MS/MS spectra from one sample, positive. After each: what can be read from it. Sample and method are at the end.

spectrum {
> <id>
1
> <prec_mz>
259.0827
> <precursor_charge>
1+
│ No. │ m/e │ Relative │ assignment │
│ 1 │ 62.0458 │ 1 │  │
│ 2 │ 129.9697 │ 1 │  │
│ 3 │ 138.0919 │ 1 │  │
│ 4 │ 170.0706 │ 2 │ C10H8N3+ (loss of C2H3NO3) │
│ 5 │ 188.0817 │ 16 │ C10H10N3O+ (loss of C2HNO2) │
│ 6 │ 207.1993 │ 1 │  │
│ 7 │ 214.0624 │ 1 │  │
│ 8 │ 216.0770 │ 2 │ C11H10N3O2+ (loss of HNCO) │
│ 9 │ 232.0714 │ 13 │ C11H10N3O3+ (loss of HCN) │
│ 10 │ 234.0855 │ 1 │  │
│ 11 │ 259.0823 │ 100 │ C12H11N4O3+ (precursor) │
}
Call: C12H11N4O3+; most likely C12H10N4O3 as [M+H]+. No structure assigned. Likely class: Pteridines and derivatives. It comes off at 144 s.
Possible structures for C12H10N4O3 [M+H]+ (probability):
- 8-methoxy-7-methyl-1H-benzo[g]pteridine-2,4-dione, COc1cc2nc3[nH]c(=O)[nH]c(=O)c3nc2cc1C (10%)
- 11-hydroxylumichrome, Cc1cc2nc3[nH]c(=O)[nH]c(=O)c3nc2cc1CO (7%)
- none of these (83%)

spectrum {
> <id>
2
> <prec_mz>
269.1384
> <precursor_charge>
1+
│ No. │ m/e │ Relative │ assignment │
│ 1 │ 55.0183 │ 28 │ C3H3O+ │
│ 2 │ 69.0338 │ 14 │ C4H5O+ │
│ 3 │ 71.0495 │ 13 │ C4H7O+ (loss of C10H14O4) │
│ 4 │ 73.0286 │ 12 │ C3H5O2+ (loss of C11H16O3) │
│ 5 │ 79.0543 │ 14 │ C6H7+ (loss of C8H14O5) │
│ 6 │ 81.0700 │ 35 │ C6H9+ (loss of C8H12O5) │
│ 7 │ 85.0284 │ 9 │ C4H5O2+ (loss of C10H16O3) │
│ 8 │ 93.0698 │ 9 │ C7H9+ (loss of C7H12O5) │
│ 9 │ 95.0492 │ 23 │ C6H7O+ (loss of C8H14O4) │
│ 10 │ 99.0440 │ 13 │ C5H7O2+ (loss of C9H14O3) │
│ 11 │ 109.0649 │ 100 │ C7H9O+ (loss of C7H12O4) │
│ 12 │ 111.0440 │ 50 │ C6H7O2+ (loss of C8H14O3) │
│ 13 │ 125.0596 │ 19 │ C7H9O2+ (loss of C7H12O3) │
│ 14 │ 127.0750 │ 18 │ C7H11O2+ (loss of C7H10O3) │
│ 15 │ 131.0488 │ 11 │ C9H7O+ (loss of C5H14O4) │
│ 16 │ 137.0596 │ 59 │ C8H9O2+ (loss of C6H12O3) │
│ 17 │ 145.0647 │ 12 │ C10H9O+ (loss of C4H12O4) │
│ 18 │ 147.0804 │ 28 │ C10H11O+ (loss of C4H10O4) │
│ 19 │ 149.0600 │ 10 │ C9H9O2+ (loss of C5H12O3) │
│ 20 │ 153.0906 │ 19 │ C9H13O2+ (loss of C5H8O3) │
│ 21 │ 155.0701 │ 15 │ C8H11O3+ (loss of C6H10O2) │
│ 22 │ 163.0753 │ 9 │ C10H11O2+ (loss of C4H10O3) │
│ 23 │ 173.0597 │ 14 │ C11H9O2+ (loss of C3H12O3) │
│ 24 │ 207.1014 │ 74 │ C12H15O3+ (loss of C2H6O2) │
│ 25 │ 225.1120 │ 12 │ C12H17O4+ (loss of C2H4O) │
│ 26 │ 233.1169 │ 15 │ C14H17O3+ (loss of 2 H2O) │
│ 27 │ 251.1283 │ 17 │ C14H19O4+ (loss of H2O) │
│ 28 │ 269.1384 │ 18 │ C14H21O5+ (precursor) │
}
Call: Ion formula C14H21O5+; adduct and structure open. It comes off at 62 s.

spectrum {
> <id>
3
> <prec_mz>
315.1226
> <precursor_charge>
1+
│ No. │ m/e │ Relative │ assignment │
│ 1 │ 102.0917 │ 5 │  │
│ 2 │ 123.0439 │ 100 │ C7H7O2+ (loss of C11H12O3) │
│ 3 │ 137.0600 │ 19 │ C8H9O2+ (loss of C10H10O3) │
│ 4 │ 149.0594 │ 8 │ C9H9O2+ (loss of C9H10O3) │
│ 5 │ 161.0594 │ 10 │ C10H9O2+ (loss of C8H10O3) │
│ 6 │ 175.0747 │ 10 │ C11H11O2+ (loss of C7H8O3) │
│ 7 │ 177.0560 │ 4 │  │
│ 8 │ 187.0755 │ 10 │ C12H11O2+ (loss of C6H8O3) │
│ 9 │ 264.0801 │ 4 │  │
│ 10 │ 279.1032 │ 7 │  │
│ 11 │ 285.1140 │ 5 │  │
│ 12 │ 297.1119 │ 40 │ C18H17O4+ (loss of H2O) │
│ 13 │ 315.1221 │ 9 │ C18H19O5+ (precursor) │
}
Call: C18H19O5+; most likely C18H18O5 as [M+H]+. No structure assigned. It comes off at 148 s.

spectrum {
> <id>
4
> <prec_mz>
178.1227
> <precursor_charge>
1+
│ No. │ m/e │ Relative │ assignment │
│ 1 │ 55.9998 │ 3 │  │
│ 2 │ 58.0656 │ 11 │ C3H8N+ (loss of C8H8O) │
│ 3 │ 72.9697 │ 3 │  │
│ 4 │ 91.0543 │ 7 │ C7H7+ (loss of C4H9NO) │
│ 5 │ 119.0490 │ 23 │ C8H7O+ (loss of C3H9N) │
│ 6 │ 134.0963 │ 12 │ C9H12N+ (loss of C2H4O) │
│ 7 │ 178.1226 │ 100 │ C11H16NO+ (precursor) │
}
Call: Ion formula C11H16NO+; adduct and structure open. It comes off at 53 s.
Possible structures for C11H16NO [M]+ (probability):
- (3-formylphenyl)methyl-trimethylazanium, C[N+](C)(C)Cc1cccc(C=O)c1 (34%)
- (2-formylphenyl)methyl-trimethylazanium, C[N+](C)(C)Cc1ccccc1C=O (27%)
- trimethyl(phenacyl)azanium, C[N+](C)(C)CC(=O)c1ccccc1 (16%)
- (4-formylphenyl)methyl-trimethylazanium, C[N+](C)(C)Cc1ccc(C=O)cc1 (4%)
- none of these (19%)

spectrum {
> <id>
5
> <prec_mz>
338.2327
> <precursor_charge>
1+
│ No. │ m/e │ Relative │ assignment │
│ 1 │ 61.9148 │ 3 │  │
│ 2 │ 70.0654 │ 10 │ C4H8N+ │
│ 3 │ 72.0811 │ 85 │ C4H10N+ │
│ 4 │ 98.0962 │ 8 │ C6H12N+ │
│ 5 │ 109.1012 │ 8 │ C8H13+ │
│ 6 │ 320.2216 │ 17 │ C19H30NO3+ (loss of H2O) │
│ 7 │ 338.2324 │ 100 │ C19H32NO4+ (precursor) │
}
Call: Ion formula C19H32NO4+; adduct and structure open. It comes off at 115 s.

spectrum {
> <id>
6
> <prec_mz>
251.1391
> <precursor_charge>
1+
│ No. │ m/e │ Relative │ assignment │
│ 1 │ 62.9521 │ 5 │  │
│ 2 │ 64.8825 │ 5 │  │
│ 3 │ 72.0809 │ 26 │ C4H10N+ (piece *CCCCN) │
│ 4 │ 89.1071 │ 27 │ C4H13N2+ (piece *NCCCCN) │
│ 5 │ 163.0389 │ 100 │ C9H7O3+ caffeoyl acylium │
│ 6 │ 164.0844 │ 8 │  │
│ 7 │ 232.9281 │ 14 │  │
│ 8 │ 234.1116 │ 13 │ C13H16NO3+ (loss of NH3) │
│ 9 │ 251.1396 │ 32 │ C13H19N2O3+ (precursor) │
}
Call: Caffeoyl putrescin, NCCCCNC(=O)C=Cc1ccc(O)c(O)c1; C13H18N2O3, [M+H]+. No standard was run. Likely class: Cinnamic acids and derivatives. It comes off at 35 s.
Possible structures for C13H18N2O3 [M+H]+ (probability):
- Caffeoyl putrescin, NCCCCNC(=O)C=Cc1ccc(O)c(O)c1 (98%)
- none of these (2%)

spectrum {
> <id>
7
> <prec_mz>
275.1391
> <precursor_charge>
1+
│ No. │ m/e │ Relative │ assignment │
│ 1 │ 55.0545 │ 5 │ C4H7+ │
│ 2 │ 62.8946 │ 5 │  │
│ 3 │ 78.9347 │ 5 │  │
│ 4 │ 84.0808 │ 48 │ C5H10N+ (loss of C10H9NO3) │
│ 5 │ 101.0596 │ 14 │ C5H9O2+ (loss of C10H10N2O) │
│ 6 │ 112.0756 │ 100 │ C6H10NO+ (loss of C9H9NO2) │
│ 7 │ 130.0651 │ 9 │ C9H8N+ (loss of C6H11NO3) │
│ 8 │ 130.0861 │ 74 │ C6H12NO2+ (loss of C9H7NO) │
│ 9 │ 140.0705 │ 86 │ C7H10NO2+ (loss of C8H9NO) │
│ 10 │ 257.1283 │ 34 │ C15H17N2O2+ (loss of H2O) │
│ 11 │ 275.1377 │ 9 │ C15H19N2O3+ (precursor) │
}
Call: C15H19N2O3+; most likely C15H18N2O3 as [M+H]+. No structure assigned. It comes off at 150 s.
Possible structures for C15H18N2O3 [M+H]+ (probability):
- O=C(O)CCCCNCC(=O)c1c[nH]c2ccccc12 (in silico) (10%)
- none of these (90%)

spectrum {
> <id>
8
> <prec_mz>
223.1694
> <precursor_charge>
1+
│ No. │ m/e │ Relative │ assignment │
│ 1 │ 67.0546 │ 8 │ C5H7+ (loss of C9H16O2) │
│ 2 │ 69.0703 │ 5 │ C5H9+ (loss of C9H14O2) │
│ 3 │ 81.0699 │ 39 │ C6H9+ (loss of C8H14O2) │
│ 4 │ 93.0699 │ 11 │ C7H9+ (loss of C7H14O2) │
│ 5 │ 95.0855 │ 100 │ C7H11+ (loss of C7H12O2) │
│ 6 │ 107.0854 │ 35 │ C8H11+ (loss of C6H12O2) │
│ 7 │ 109.1011 │ 41 │ C8H13+ (loss of C6H10O2) │
│ 8 │ 121.1009 │ 13 │  │
│ 9 │ 123.1167 │ 29 │ C9H15+ (loss of C5H8O2) │
│ 10 │ 138.0915 │ 5 │  │
│ 11 │ 163.1479 │ 38 │ C12H19+ (loss of C2H4O2) │
│ 12 │ 177.1631 │ 7 │ C13H21+ (loss of CH2O2) │
│ 13 │ 187.1481 │ 8 │ C14H19+ (loss of 2 H2O) │
│ 14 │ 205.1591 │ 13 │ C14H21O+ (loss of H2O) │
│ 15 │ 223.1690 │ 40 │ C14H23O2+ (precursor) │
}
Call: Ion formula C14H23O2+; adduct and structure open. It comes off at 159 s.

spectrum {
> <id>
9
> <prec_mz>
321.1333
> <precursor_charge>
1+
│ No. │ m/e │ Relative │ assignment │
│ 1 │ 86.0967 │ 5 │  │
│ 2 │ 169.1006 │ 5 │ C13H13+ (loss of C4H8O6) │
│ 3 │ 174.1275 │ 5 │  │
│ 4 │ 181.1007 │ 6 │ C14H13+ (loss of C3H8O6) │
│ 5 │ 183.1167 │ 11 │ C14H15+ (loss of C3H6O6) │
│ 6 │ 185.1322 │ 10 │ C14H17+ (loss of C3H4O6) │
│ 7 │ 187.1116 │ 9 │ C13H15O+ (loss of C4H6O5) │
│ 8 │ 195.1159 │ 4 │ C15H15+ (loss of C2H6O6) │
│ 9 │ 201.1260 │ 6 │  │
│ 10 │ 211.1118 │ 12 │ C15H15O+ (loss of C2H6O5) │
│ 11 │ 213.1270 │ 10 │ C15H17O+ (loss of C2H4O5) │
│ 12 │ 229.1208 │ 17 │  │
│ 13 │ 239.1068 │ 25 │ C16H15O2+ (loss of CH6O4) │
│ 14 │ 257.1169 │ 100 │ C16H17O3+ (loss of CH2O2 + H2O) │
│ 15 │ 275.1274 │ 13 │ C16H19O4+ (loss of CH2O2) │
│ 16 │ 303.1223 │ 92 │ C17H19O5+ (loss of H2O) │
│ 17 │ 321.1321 │ 7 │ C17H21O6+ (precursor) │
}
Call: C17H21O6+; most likely C17H20O6 as [M+H]+. No structure assigned. It comes off at 154 s.
Possible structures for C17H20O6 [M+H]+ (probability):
- CC12C(=O)OC3CC4=C(O)C(=O)CCC4C4(CCC1(O)OC4)C32 (7%)
- CCC1OC(=O)C2=C1CC1OC(=O)C3(C)C(O)C4OC4C2(C)C13 (4%)
- none of these (89%)

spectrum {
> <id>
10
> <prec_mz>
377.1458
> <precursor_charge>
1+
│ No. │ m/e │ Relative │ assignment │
│ 1 │ 57.0341 │ 6 │ C3H5O+ │
│ 2 │ 69.0340 │ 13 │ C4H5O+ │
│ 3 │ 71.0495 │ 4 │ C4H7O+ │
│ 4 │ 91.8700 │ 5 │  │
│ 5 │ 99.0447 │ 7 │ C5H7O2+ │
│ 6 │ 165.0525 │ 5 │  │
│ 7 │ 172.0870 │ 6 │ C10H10N3+ │
│ 8 │ 200.0810 │ 5 │ C11H10N3O+ (loss of C6H11NO5) │
│ 9 │ 243.0875 │ 92 │ C12H11N4O2+ (piece *n1c2nc(=O)[nH]c(=O)c-2nc2cc(C)c(C)cc21) │
│ 10 │ 245.1108 │ 5 │  │
│ 11 │ 346.7523 │ 5 │  │
│ 12 │ 377.1453 │ 100 │ C17H21N4O6+ (precursor) │
}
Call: C17H20N4O6, seen as [M+H]+. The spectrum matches Riboflavin, Cc1cc2nc3c(=O)[nH]c(=O)nc-3n(CC(O)C(O)C(O)CO)c2cc1C (MSI level 2). (Pteridines and derivatives). It comes off at 152 s.

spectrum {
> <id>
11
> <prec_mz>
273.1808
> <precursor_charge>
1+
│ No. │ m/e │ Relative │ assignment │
│ 1 │ 58.0231 │ 3 │  │
│ 2 │ 59.9155 │ 3 │  │
│ 3 │ 84.8662 │ 3 │  │
│ 4 │ 196.2473 │ 3 │  │
│ 5 │ 210.1491 │ 4 │ C12H20NO2+ (loss of CH5NO2) │
│ 6 │ 211.1322 │ 6 │ C12H19O3+ (loss of CH6N2O) │
│ 7 │ 219.1492 │ 10 │ C13H19N2O+ (loss of 3 H2O) │
│ 8 │ 237.1594 │ 5 │ C13H21N2O2+ (loss of 2 H2O) │
│ 9 │ 255.1702 │ 17 │ C13H23N2O3+ (loss of H2O) │
│ 10 │ 264.2014 │ 4 │  │
│ 11 │ 273.1805 │ 100 │ C13H25N2O4+ (precursor) │
}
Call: Ion formula C13H25N2O4+; adduct and structure open. It comes off at 146 s.

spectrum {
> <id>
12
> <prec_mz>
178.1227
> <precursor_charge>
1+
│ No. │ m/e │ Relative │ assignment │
│ 1 │ 58.0656 │ 15 │ C3H8N+ (loss of C8H8O) │
│ 2 │ 69.0169 │ 3 │  │
│ 3 │ 91.0541 │ 12 │ C7H7+ (loss of C4H9NO) │
│ 4 │ 119.0490 │ 38 │ C8H7O+ (loss of C3H9N) │
│ 5 │ 134.0970 │ 4 │ C9H12N+ (loss of C2H4O) │
│ 6 │ 178.1225 │ 100 │ C11H16NO+ (precursor) │
}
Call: Ion formula C11H16NO+; adduct and structure open. Likely class: Benzene and substituted derivatives. It comes off at 31 s.
Possible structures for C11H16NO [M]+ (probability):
- (3-formylphenyl)methyl-trimethylazanium, C[N+](C)(C)Cc1cccc(C=O)c1 (34%)
- (2-formylphenyl)methyl-trimethylazanium, C[N+](C)(C)Cc1ccccc1C=O (27%)
- trimethyl(phenacyl)azanium, C[N+](C)(C)CC(=O)c1ccccc1 (16%)
- (4-formylphenyl)methyl-trimethylazanium, C[N+](C)(C)Cc1ccc(C=O)cc1 (4%)
- none of these (19%)

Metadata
Source given for the study: environmental samples
Instrument: Q Exactive
Method: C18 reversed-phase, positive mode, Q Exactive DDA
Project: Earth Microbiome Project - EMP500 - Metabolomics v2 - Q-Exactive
